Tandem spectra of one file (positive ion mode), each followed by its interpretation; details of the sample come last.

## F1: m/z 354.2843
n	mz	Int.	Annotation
1	59.0493	22.8	C3H7O+
2	80.9477	11.3
3	87.0439	10.7	C4H7O2+
4	89.0598	5.2	C4H9O2+
5	101.0961	5.3	C6H13O+
6	103.0752	100.0	C5H11O2+
7	114.9516	4.7
8	203.7702	5.9
9	316.2219	5.4
C17H40NO6+; most likely C17H36O6 as [M+NH4]+. No structure assigned. Confidence 0.92. Eluted at 341 s.
Structure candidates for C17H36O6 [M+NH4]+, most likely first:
CCCCOCCOCCOCOCCOCCOCCCC, p=0.38
other, p=0.62

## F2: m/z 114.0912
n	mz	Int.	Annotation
1	55.0544	2.1	C4H7+ loss of C2H5NO
2	56.9650	2.0
3	67.0543	1.9	C5H7+ loss of CH5NO
4	69.0699	15.8	C5H9+ loss of CH3NO
5	72.9370	14.0
6	79.0541	18.0	C6H7+ loss of H2O + NH3
7	90.9476	4.1
8	96.0806	11.2	C6H10N+ loss of H2O
9	97.0647	4.1	C6H9O+ loss of NH3
10	114.0912	100.0	C6H12NO+ (precursor)
Ion formula C6H12NO+; adduct and structure open. Confidence 1.00. Eluted at 342 s.

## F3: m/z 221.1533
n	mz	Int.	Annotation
1	83.0854	26.4	C6H11+
2	107.0854	29.1	C8H11+
3	111.0803	100.0	C7H11O+
4	121.0646	77.1	C8H9O+
5	137.0959	41.5	C9H13O+ loss of C5H8O
6	153.0908	55.4	C9H13O2+ loss of C5H8
7	165.0908	34.5	C10H13O2+ loss of C4H8
8	175.1479	59.0	C13H19+ loss of CH2O2
9	193.1585	69.1	C13H21O+ loss of CO
10	221.1532	48.1	C14H21O2+ (precursor)
Ion formula C14H21O2+; adduct and structure open. Confidence 1.00. Eluted at 342 s.

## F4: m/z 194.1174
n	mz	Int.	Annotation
1	58.0653	17.8	C3H8N+
2	75.9991	0.6
3	110.1042	1.1
4	124.1199	0.8
5	135.0438	49.3	C8H7O2+ loss of C3H9N
6	138.0992	1.0
7	149.0595	1.3
8	159.8422	0.7
9	176.1512	1.5
10	194.1173	100.0	C11H16NO2+ (precursor)
C11H16NO2+; most likely C11H15NO2 as [M+H]+. No structure assigned. Confidence 0.95. Eluted at 344 s.
Structure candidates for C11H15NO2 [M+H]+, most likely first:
1,3-Benzodioxolylbutanamine, CCC(N)Cc1ccc2c(c1)OCO2, p=0.12
other, p=0.88

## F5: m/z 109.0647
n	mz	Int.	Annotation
1	55.0545	11.6	C4H7+ loss of C3H2O
2	65.0386	6.2	C5H5+ loss of C2H4O
3	67.0543	100.0	C5H7+ loss of C2H2O
4	69.0698	6.5
5	79.0541	18.0	C6H7+ loss of CH2O
6	81.0698	42.9	C6H9+ loss of CO
7	91.0542	4.8	C7H7+ loss of H2O
8	94.0412	4.6
9	107.0855	5.2
10	109.0647	19.8	C7H9O+ (precursor)
Ion formula C7H9O+; adduct and structure open. Confidence 1.00. Eluted at 344 s.

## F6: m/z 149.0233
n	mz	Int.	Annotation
1	65.0387	14.7	C5H5+ loss of C3O3
2	76.0005	7.2
3	93.0333	7.6	C6H5O+ loss of C2O2
4	93.0697	7.0
5	107.9059	5.9
6	121.0284	44.0	C7H5O2+ loss of CO
7	121.0397	10.9
8	121.1008	7.2
9	135.1125	6.9
10	149.0231	100.0	C8H5O3+ (precursor)
Ion formula C8H5O3+; adduct and structure open. Confidence 0.99. Eluted at 347 s.

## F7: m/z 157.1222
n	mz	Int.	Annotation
1	55.0545	32.1	C4H7+
2	57.0701	86.6	C4H9+
3	59.0493	40.0	C3H7O+ loss of C6H10O
4	69.0699	74.4	C5H9+ loss of C4H8O2
5	97.0647	31.2	C6H9O+ loss of C3H8O
6	97.1011	100.0	C7H13+ loss of C2H4O2
7	111.1167	74.3	C8H15+ loss of CH2O2
8	115.0752	29.2	C6H11O2+ loss of C3H6
9	115.9640	45.0
10	157.1221	55.5	C9H17O2+ (precursor)
C9H17O2+; most likely C9H16O2 as [M+H]+. No structure assigned. Confidence 0.94. Eluted at 347 s.

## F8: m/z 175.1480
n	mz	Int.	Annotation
1	69.0699	8.8	C5H9+
2	95.0857	3.1	C7H11+ loss of C6H8
3	105.0697	5.4	C8H9+ loss of C5H10
4	119.0854	30.2	C9H11+ loss of C4H8
5	133.1010	25.5	C10H13+ loss of C3H6
6	147.0809	3.6
7	147.1168	9.3	C11H15+ loss of C2H4
8	151.9406	5.6
9	160.1243	3.6	C12H16+•
10	175.1479	100.0	C13H19+ (precursor)
Ion formula C13H19+; adduct and structure open. Confidence 1.00. Eluted at 348 s.

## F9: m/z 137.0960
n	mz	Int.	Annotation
1	67.0543	27.5	C5H7+ loss of C4H6O
2	69.0336	12.4	C4H5O+ loss of C5H8
3	79.0542	42.7	C6H7+ loss of C3H6O
4	81.0698	100.0	C6H9+ loss of C3H4O
5	91.0542	23.8	C7H7+ loss of C2H6O
6	95.0854	57.4	C7H11+ loss of C2H2O
7	109.0647	58.9	C7H9O+ loss of C2H4
8	109.1010	27.9	C8H13+ loss of CO
9	122.0727	16.1	C8H10O+•
10	137.0961	19.3	C9H13O+ (precursor)
Ion formula C9H13O+; adduct and structure open. Confidence 1.00. Eluted at 350 s.

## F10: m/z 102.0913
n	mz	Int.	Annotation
1	56.0497	5.7	C3H6N+ loss of C2H6O
2	56.9650	4.1
3	57.0701	7.6	C4H9+ loss of CH3NO
4	58.0653	10.5	C3H8N+ loss of C2H4O
5	71.9518	8.6
6	74.0599	56.1	C3H8NO+ loss of C2H4
7	74.0964	18.6	C4H12N+ loss of CO
8	78.9969	6.7
9	97.0075	35.6
10	102.0912	100.0	C5H12NO+ (precursor)
Ion formula C5H12NO+; adduct and structure open. Likely class: Carboxylic acids and derivatives. Confidence 1.00. Eluted at 350 s.

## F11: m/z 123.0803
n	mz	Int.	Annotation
1	53.0390	6.5	C4H5+ loss of C4H6O
2	67.0543	50.8	C5H7+ loss of C3H4O
3	79.0543	16.8	C6H7+ loss of C2H4O
4	81.0698	94.1	C6H9+ loss of C2H2O
5	93.0698	9.7	C7H9+ loss of CH2O
6	95.0492	19.5	C6H7O+ loss of C2H4
7	95.0855	46.5	C7H11+ loss of CO
8	105.0700	12.0	C8H9+ loss of H2O
9	108.0570	12.9	C7H8O+•
10	123.0803	100.0	C8H11O+ (precursor)
Ion formula C8H11O+; adduct and structure open. Confidence 1.00. Eluted at 351 s.

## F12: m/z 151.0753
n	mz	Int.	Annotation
1	67.0543	13.3	C5H7+ loss of C4H4O2
2	81.0698	16.8	C6H9+ loss of C3H2O2
3	93.0698	11.7	C7H9+ loss of C2H2O2
4	95.0854	61.7	C7H11+ loss of C2O2
5	105.0698	33.6	C8H9+ loss of CH2O2
6	109.0646	33.6	C7H9O+ loss of C2H2O
7	109.1011	21.6
8	123.0802	46.9	C8H11O+ loss of CO
9	133.0646	22.2	C9H9O+ loss of H2O
10	151.0752	100.0	C9H11O2+ (precursor)
Ion formula C9H11O2+; adduct and structure open. Confidence 1.00. Eluted at 351 s.

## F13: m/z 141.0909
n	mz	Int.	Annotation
1	53.0388	91.4	C4H5+ loss of C4H8O2
2	77.0386	5.5	C6H5+ loss of C2H8O2
3	78.9720	5.7
4	81.0334	8.1	C5H5O+ loss of C3H8O
5	81.0700	8.9	C6H9+ loss of C2H4O2
6	95.0490	100.0	C6H7O+ loss of C2H6O
7	95.0854	12.8	C7H11+ loss of CH2O2
8	105.0448	17.2
9	116.9720	7.1
10	123.0802	5.1	C8H11O+ loss of H2O
Ion formula C8H13O2+; adduct and structure open. Confidence 1.00. Eluted at 351 s.

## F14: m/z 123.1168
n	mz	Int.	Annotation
1	55.0544	16.6	C4H7+ loss of C5H8
2	67.0543	55.6	C5H7+ loss of C4H8
3	79.0540	17.9	C6H7+ loss of C3H8
4	81.0698	100.0	C6H9+ loss of C3H6
5	93.0699	12.6	C7H9+ loss of C2H6
6	95.0488	13.5
7	95.0854	47.9	C7H11+ loss of C2H4
8	105.0697	18.3
9	108.0568	14.3
10	123.1169	30.1	C9H15+ (precursor)
Ion formula C9H15+; adduct and structure open. Confidence 1.00. Eluted at 351 s.

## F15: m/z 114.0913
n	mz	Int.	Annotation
1	55.0544	2.4	C4H7+ loss of C2H5NO
2	67.0543	2.1	C5H7+ loss of CH5NO
3	68.0495	1.7	C4H6N+ loss of C2H6O
4	69.0699	14.7	C5H9+ loss of CH3NO
5	72.9371	13.4
6	79.0541	19.5	C6H7+ loss of H2O + NH3
7	90.9476	3.0
8	96.0806	11.9	C6H10N+ loss of H2O
9	97.0646	3.8	C6H9O+ loss of NH3
10	114.0912	100.0	C6H12NO+ (precursor)
Ion formula C6H12NO+; adduct and structure open. Confidence 1.00. Eluted at 352 s.

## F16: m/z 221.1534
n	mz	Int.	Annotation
1	83.0854	29.6	C6H11+
2	109.1011	28.0	C8H13+
3	111.0803	100.0	C7H11O+
4	121.0647	75.9	C8H9O+
5	137.0959	36.6	C9H13O+ loss of C5H8O
6	153.0908	52.5	C9H13O2+ loss of C5H8
7	165.0907	35.8	C10H13O2+ loss of C4H8
8	175.1479	61.3	C13H19+ loss of CH2O2
9	193.1585	70.0	C13H21O+ loss of CO
10	221.1532	49.8	C14H21O2+ (precursor)
Ion formula C14H21O2+; adduct and structure open. Confidence 1.00. Eluted at 353 s.

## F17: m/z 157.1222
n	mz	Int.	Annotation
1	55.0544	26.7	C4H7+
2	57.0700	67.1	C4H9+
3	59.0493	47.8	C3H7O+ loss of C6H10O
4	69.0699	64.7	C5H9+ loss of C4H8O2
5	97.0646	19.1	C6H9O+ loss of C3H8O
6	97.1010	100.0	C7H13+ loss of C2H4O2
7	111.1166	62.8	C8H15+ loss of CH2O2
8	115.0753	22.1	C6H11O2+ loss of C3H6
9	115.9639	51.5
10	157.1220	51.9	C9H17O2+ (precursor)
C9H17O2+; most likely C9H16O2 as [M+H]+. No structure assigned. Confidence 0.94. Eluted at 357 s.

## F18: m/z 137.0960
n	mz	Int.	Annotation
1	67.0543	20.8	C5H7+ loss of C4H6O
2	69.0334	13.0	C4H5O+ loss of C5H8
3	79.0541	37.4	C6H7+ loss of C3H6O
4	81.0698	100.0	C6H9+ loss of C3H4O
5	91.0541	11.7	C7H7+ loss of C2H6O
6	95.0854	40.4	C7H11+ loss of C2H2O
7	96.0443	8.2
8	109.0647	50.0	C7H9O+ loss of C2H4
9	109.1010	24.9	C8H13+ loss of CO
10	137.0958	23.9	C9H13O+ (precursor)
Ion formula C9H13O+; adduct and structure open. Confidence 1.00. Eluted at 360 s.

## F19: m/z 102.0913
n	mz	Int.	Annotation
1	56.0497	4.9	C3H6N+ loss of C2H6O
2	56.9650	5.2
3	57.0700	8.2	C4H9+ loss of CH3NO
4	58.0653	10.5	C3H8N+ loss of C2H4O
5	71.9519	9.0
6	74.0599	54.6	C3H8NO+ loss of C2H4
7	74.0963	14.3	C4H12N+ loss of CO
8	78.9969	5.7
9	97.0075	29.6
10	102.0912	100.0	C5H12NO+ (precursor)
Ion formula C5H12NO+; adduct and structure open. May be an in-source fragment. Confidence 1.00. Eluted at 360 s.

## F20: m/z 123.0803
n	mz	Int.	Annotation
1	55.0545	7.5	C4H7+ loss of C4H4O
2	67.0542	47.0	C5H7+ loss of C3H4O
3	79.0542	13.6	C6H7+ loss of C2H4O
4	81.0698	84.1	C6H9+ loss of C2H2O
5	93.0698	10.3	C7H9+ loss of CH2O
6	95.0491	7.8	C6H7O+ loss of C2H4
7	95.0854	33.4	C7H11+ loss of CO
8	105.0698	8.5	C8H9+ loss of H2O
9	108.0567	9.1	C7H8O+•
10	123.0802	100.0	C8H11O+ (precursor)
Ion formula C8H11O+; adduct and structure open. Confidence 1.00. Eluted at 361 s.

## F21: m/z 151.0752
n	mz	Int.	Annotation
1	67.0542	16.4	C5H7+ loss of C4H4O2
2	81.0697	16.7	C6H9+ loss of C3H2O2
3	95.0854	68.4	C7H11+ loss of C2O2
4	105.0698	29.4	C8H9+ loss of CH2O2
5	109.0647	34.9	C7H9O+ loss of C2H2O
6	109.1012	25.0
7	123.0804	53.4	C8H11O+ loss of CO
8	128.0191	17.7
9	133.0648	20.6	C9H9O+ loss of H2O
10	151.0752	100.0	C9H11O2+ (precursor)
Ion formula C9H11O2+; adduct and structure open. Confidence 1.00. Eluted at 361 s.

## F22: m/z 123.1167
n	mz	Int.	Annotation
1	55.0545	11.3	C4H7+ loss of C5H8
2	67.0542	46.8	C5H7+ loss of C4H8
3	79.0542	16.0	C6H7+ loss of C3H8
4	81.0698	100.0	C6H9+ loss of C3H6
5	93.0698	9.8	C7H9+ loss of C2H6
6	95.0488	11.5
7	95.0854	39.3	C7H11+ loss of C2H4
8	105.0697	19.7
9	108.0569	17.9
10	123.1168	17.2	C9H15+ (precursor)
Ion formula C9H15+; adduct and structure open. Confidence 1.00. Eluted at 362 s.

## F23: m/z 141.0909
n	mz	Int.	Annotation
1	51.0233	9.1	C4H3+ loss of C4H10O2
2	53.0388	77.9	C4H5+ loss of C4H8O2
3	67.0544	8.3	C5H7+ loss of C3H6O2
4	77.0386	10.9	C6H5+ loss of C2H8O2
5	81.0335	7.2	C5H5O+ loss of C3H8O
6	95.0490	100.0	C6H7O+ loss of C2H6O
7	95.0854	22.4	C7H11+ loss of CH2O2
8	105.0445	29.3
9	116.9719	8.9
10	137.9772	5.8
Ion formula C8H13O2+; adduct and structure open. Confidence 1.00. Eluted at 362 s.

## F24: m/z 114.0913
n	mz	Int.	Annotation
1	55.0545	2.1	C4H7+ loss of C2H5NO
2	68.0495	2.1	C4H6N+ loss of C2H6O
3	69.0699	15.3	C5H9+ loss of CH3NO
4	72.0807	1.9	C4H10N+ loss of C2H2O
5	72.9371	12.2
6	79.0542	18.3	C6H7+ loss of H2O + NH3
7	90.9476	2.9
8	96.0807	12.2	C6H10N+ loss of H2O
9	97.0647	4.6	C6H9O+ loss of NH3
10	114.0912	100.0	C6H12NO+ (precursor)
Ion formula C6H12NO+; adduct and structure open. Confidence 1.00. Eluted at 362 s.

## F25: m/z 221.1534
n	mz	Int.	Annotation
1	83.0854	26.0	C6H11+
2	107.0854	26.3	C8H11+
3	111.0803	100.0	C7H11O+
4	121.0647	74.5	C8H9O+
5	137.0959	39.0	C9H13O+ loss of C5H8O
6	153.0908	54.1	C9H13O2+ loss of C5H8
7	165.0909	32.9	C10H13O2+ loss of C4H8
8	175.1479	56.4	C13H19+ loss of CH2O2
9	193.1585	63.5	C13H21O+ loss of CO
10	221.1532	48.2	C14H21O2+ (precursor)
Ion formula C14H21O2+; adduct and structure open. Confidence 1.00. Eluted at 363 s.

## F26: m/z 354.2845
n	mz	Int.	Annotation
1	56.9637	4.9
2	59.0493	25.7	C3H7O+
3	72.9860	4.6
4	80.9477	8.3
5	87.0439	10.8	C4H7O2+
6	99.0885	4.6
7	103.0753	100.0	C5H11O2+
8	119.0702	6.6	C5H11O3+
9	223.9021	5.2
10	333.2829	5.3
C17H40NO6+; most likely C17H36O6 as [M+NH4]+. No structure assigned. Confidence 0.91. Eluted at 363 s.
Structure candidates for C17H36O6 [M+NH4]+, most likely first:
CCCCOCCOCCOCOCCOCCOCCCC, p=0.37
other, p=0.63

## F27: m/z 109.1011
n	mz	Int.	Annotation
1	55.0544	7.8	C4H7+ loss of C4H6
2	65.0386	4.8	C5H5+ loss of C3H8
3	67.0542	100.0	C5H7+ loss of C3H6
4	67.9348	4.9
5	69.0698	6.7	C5H9+ loss of C3H4
6	79.0541	16.6	C6H7+ loss of C2H6
7	81.0697	41.2	C6H9+ loss of C2H4
8	91.0541	5.1
9	94.0411	6.0
10	109.1010	41.0	C8H13+ (precursor)
Ion formula C8H13+; adduct and structure open. Confidence 1.00. Eluted at 365 s.

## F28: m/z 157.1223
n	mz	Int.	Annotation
1	55.0544	31.0	C4H7+
2	57.0701	76.8	C4H9+
3	59.0493	47.3	C3H7O+ loss of C6H10O
4	69.0699	68.9	C5H9+ loss of C4H8O2
5	97.0648	23.7	C6H9O+ loss of C3H8O
6	97.1011	100.0	C7H13+ loss of C2H4O2
7	111.1167	77.4	C8H15+ loss of CH2O2
8	115.0753	21.4	C6H11O2+ loss of C3H6
9	115.9640	57.0
10	157.1223	52.5	C9H17O2+ (precursor)
C9H17O2+; most likely C9H16O2 as [M+H]+. No structure assigned. Confidence 0.94. Eluted at 368 s.

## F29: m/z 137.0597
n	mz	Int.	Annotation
1	67.0543	31.1	C5H7+ loss of C3H2O2
2	69.0335	10.5	C4H5O+ loss of C4H4O
3	79.0541	33.9	C6H7+ loss of C2H2O2
4	81.0698	91.3	C6H9+ loss of C2O2
5	91.0543	22.1	C7H7+ loss of CH2O2
6	95.0855	47.3
7	109.0647	48.0	C7H9O+ loss of CO
8	109.1010	29.4
9	122.0727	12.4
10	137.0595	100.0	C8H9O2+ (precursor)
Ion formula C8H9O2+; adduct and structure open. Confidence 1.00. Eluted at 368 s.

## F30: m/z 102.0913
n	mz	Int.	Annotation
1	56.0497	5.8	C3H6N+ loss of C2H6O
2	57.0701	7.8	C4H9+ loss of CH3NO
3	58.0653	9.4	C3H8N+ loss of C2H4O
4	59.9304	4.1
5	71.9519	8.6
6	74.0600	48.2	C3H8NO+ loss of C2H4
7	74.0964	20.1	C4H12N+ loss of CO
8	78.9969	6.7
9	97.0075	29.5
10	102.0912	100.0	C5H12NO+ (precursor)
Ion formula C5H12NO+; adduct and structure open. May be an in-source fragment. Confidence 1.00. Eluted at 370 s.

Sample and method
Species: Bacteroides thetaiotaomicron
This injection: strain: VPI-5482; method: positive mode, data-dependent MS2; treatment: alkyne palmitic acid; genotype: wild type
Study: Labeled B. thetaiotaomicron sphingolipids and host systems
